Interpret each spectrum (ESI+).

{"Id": 1, "PrecursorMz": 274.2731, "Charge": "1+", "mass": [57.070, 62.060, 70.066, 70.095, 71.067, 102.090, 106.085, 184.081, 256.257, 257.213, 274.273], "rel_int": [15, 6, 17, 1, 7, 2, 12, 11, 5, 1, 100], "label": ["C4H9+", "C2H8NO+", "C4H8N+", "", "", "", "", "", "", "", "C16H36NO2+ (precursor)"]}
Assignment: Likely formula C16H35NO2 ([M+H]+, ion C16H36NO2+). Retention 91.9 min.
Candidates, with the chance of each: Lauryldiethanolamine, CCCCCCCCCCCCN(CCO)CCO as [M+H]+, p=38%; Palmitic acid, CCCCCCCCCCCCCCCC(=O)O as [M+NH4]+, p=4%; none of these, p=58%

{"Id": 2, "PrecursorMz": 194.1169, "Charge": "1+", "mass": [58.066, 95.059, 121.073, 134.091, 135.044, 136.109, 148.113, 194.116], "rel_int": [6, 13, 20, 5, 100, 12, 17, 17], "label": ["C3H8N+ (loss of C8H8O2)", "", "", "", "C8H7O2+ (loss of C3H9N)", "", "C10H14N+ (loss of CH2O2)", "C11H16NO2+ (precursor)"]}
Assignment: Likely formula C11H15NO2 ([M+H]+, ion C11H16NO2+). Retention 92.0 min.
Candidates for C11H15NO2 [M+H]+, with the chance of each: 2-phenyl-2-(propan-2-ylamino)acetic acid, CC(C)NC(C(=O)O)c1ccccc1, p=9%; 1,3-Benzodioxolylbutanamine, CCC(N)Cc1ccc2c(c1)OCO2, p=5%; none of these, p=86%

{"Id": 3, "PrecursorMz": 194.1169, "Charge": "1+", "mass": [58.065, 81.069, 135.044, 135.088, 148.109, 152.080, 156.950, 194.116], "rel_int": [18, 28, 100, 3, 7, 7, 4, 38], "label": ["C3H8N+ (loss of C8H8O2)", "C6H9+ (loss of C5H7NO2)", "C8H7O2+ (loss of C3H9N)", "", "", "", "", "C11H16NO2+ (precursor)"]}
Assignment: Ion formula C11H16NO2+; adduct and structure open. Retention 94.2 min.
Candidates for C11H16NO2 [M]+, with the chance of each: (4-carboxyphenyl)methyl-trimethylazanium, C[N+](C)(C)Cc1ccc(C(=O)O)cc1, p=30%; none of these, p=70%

{"Id": 4, "PrecursorMz": 94.0400, "Charge": "1+", "mass": [40.019, 52.019, 67.029, 94.040], "rel_int": [21, 31, 100, 63], "label": ["C2H2N+ (loss of C2H2N2)", "C3H2N+ (loss of CH2N2)", "C3H3N2+ (loss of HCN)", "C4H4N3+ (precursor)"]}
Assignment: Likely formula C4H3N3 ([M+H]+, ion C4H4N3+). Retention 94.6 min.
Candidates for C4H3N3 [M+H]+, with the chance of each: 1H-imidazole-5-carbonitrile, N#Cc1cnc[nH]1, p=8%; 2-(aminomethylidene)propanedinitrile, N#CC(C#N)=CN, p=7%; none of these, p=85%

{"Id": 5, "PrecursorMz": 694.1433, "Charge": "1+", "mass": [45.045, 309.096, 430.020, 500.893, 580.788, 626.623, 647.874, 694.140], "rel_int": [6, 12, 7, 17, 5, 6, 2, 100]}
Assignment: No confident match or formula. Retention 94.6 min.

{"Id": 6, "PrecursorMz": 94.0400, "Charge": "1+", "mass": [40.018, 52.017, 53.012, 67.029, 94.039], "rel_int": [25, 6, 6, 100, 43], "label": ["C2H2N+ (loss of C2H2N2)", "", "C2HN2+ (loss of C2H3N)", "C3H3N2+ (loss of HCN)", "C4H4N3+ (precursor)"]}
Assignment: Likely formula C4H3N3 ([M+H]+, ion C4H4N3+). Retention 94.6 min.
Candidates for C4H3N3 [M+H]+, with the chance of each: 1H-imidazole-5-carbonitrile, N#Cc1cnc[nH]1, p=8%; 2-(aminomethylidene)propanedinitrile, N#CC(C#N)=CN, p=7%; none of these, p=85%

{"Id": 7, "PrecursorMz": 274.2731, "Charge": "1+", "mass": [44.050, 70.064, 88.075, 106.084, 151.142, 221.105, 256.271, 274.272], "rel_int": [19, 14, 10, 3, 3, 5, 3, 100], "label": ["C2H6N+", "", "C4H10NO+ (loss of C12H26O)", "", "", "", "", "C16H36NO2+ (precursor)"]}
Assignment: Ion formula C16H36NO2+; adduct and structure open. Retention 95.2 min.
Candidates, with the chance of each: Palmitic acid, CCCCCCCCCCCCCCCC(=O)O as [M+NH4]+, p=30%; Lauryldiethanolamine, CCCCCCCCCCCCN(CCO)CCO as [M+H]+, p=12%; none of these, p=58%

{"Id": 8, "PrecursorMz": 194.1169, "Charge": "1+", "mass": [58.064, 59.072, 107.049, 107.089, 135.044, 194.116], "rel_int": [17, 10, 100, 5, 70, 19], "label": ["", "", "C7H7O+ (loss of C4H9NO)", "", "C8H7O2+ (loss of C3H9N)", "C11H16NO2+ (precursor)"]}
Assignment: Likely formula C11H15NO2 ([M+H]+, ion C11H16NO2+). Retention 96.2 min.
Candidates for C11H15NO2 [M+H]+, with the chance of each: pentyl pyridine-4-carboxylate, CCCCCOC(=O)c1ccncc1, p=30%; Butyl 4-aminobenzoate, CCCCOC(=O)c1ccc(N)cc1, p=16%; none of these, p=54%

{"Id": 9, "PrecursorMz": 194.1169, "Charge": "1+", "mass": [55.018, 58.066, 107.048, 135.044, 194.120], "rel_int": [22, 24, 33, 100, 44], "label": ["C3H3O+ (loss of C8H13NO)", "C3H8N+ (loss of C8H8O2)", "C7H7O+ (loss of C4H9NO)", "C8H7O2+ (loss of C3H9N)", ""]}
Assignment: Likely formula C11H15NO2 ([M+H]+, ion C11H16NO2+). Retention 99.2 min.
Candidates for C11H15NO2 [M+H]+, with the chance of each: Butyl 4-aminobenzoate, CCCCOC(=O)c1ccc(N)cc1, p=30%; pentyl pyridine-4-carboxylate, CCCCCOC(=O)c1ccncc1, p=10%; none of these, p=60%

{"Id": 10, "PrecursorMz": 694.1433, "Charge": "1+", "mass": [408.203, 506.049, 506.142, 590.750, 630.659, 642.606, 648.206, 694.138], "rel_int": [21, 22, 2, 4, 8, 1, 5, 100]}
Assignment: Unknown. Retention 100.2 min.

{"Id": 11, "PrecursorMz": 94.0400, "Charge": "1+", "mass": [40.018, 52.019, 67.029, 67.053, 94.041], "rel_int": [13, 18, 100, 18, 48], "label": ["C2H2N+ (loss of C2H2N2)", "C3H2N+ (loss of CH2N2)", "C3H3N2+ (loss of HCN)", "", "C4H4N3+ (precursor)"]}
Assignment: Likely formula C4H3N3 ([M+H]+, ion C4H4N3+). Retention 100.2 min.
Candidates for C4H3N3 [M+H]+, with the chance of each: 1H-imidazole-5-carbonitrile, N#Cc1cnc[nH]1, p=8%; 2-(aminomethylidene)propanedinitrile, N#CC(C#N)=CN, p=7%; none of these, p=85%

{"Id": 12, "PrecursorMz": 94.0400, "Charge": "1+", "mass": [40.018, 67.029, 94.040], "rel_int": [27, 100, 78], "label": ["C2H2N+ (loss of C2H2N2)", "C3H3N2+ (loss of HCN)", "C4H4N3+ (precursor)"]}
Assignment: Likely formula C4H3N3 ([M+H]+, ion C4H4N3+). Retention 100.2 min.
Candidates for C4H3N3 [M+H]+, with the chance of each: 1H-imidazole-5-carbonitrile, N#Cc1cnc[nH]1, p=8%; 2-(aminomethylidene)propanedinitrile, N#CC(C#N)=CN, p=7%; none of these, p=85%

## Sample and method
Organism or sample type: Homo sapiens
Mass spectrometer: 6545 Q-TOF LC/MS
Study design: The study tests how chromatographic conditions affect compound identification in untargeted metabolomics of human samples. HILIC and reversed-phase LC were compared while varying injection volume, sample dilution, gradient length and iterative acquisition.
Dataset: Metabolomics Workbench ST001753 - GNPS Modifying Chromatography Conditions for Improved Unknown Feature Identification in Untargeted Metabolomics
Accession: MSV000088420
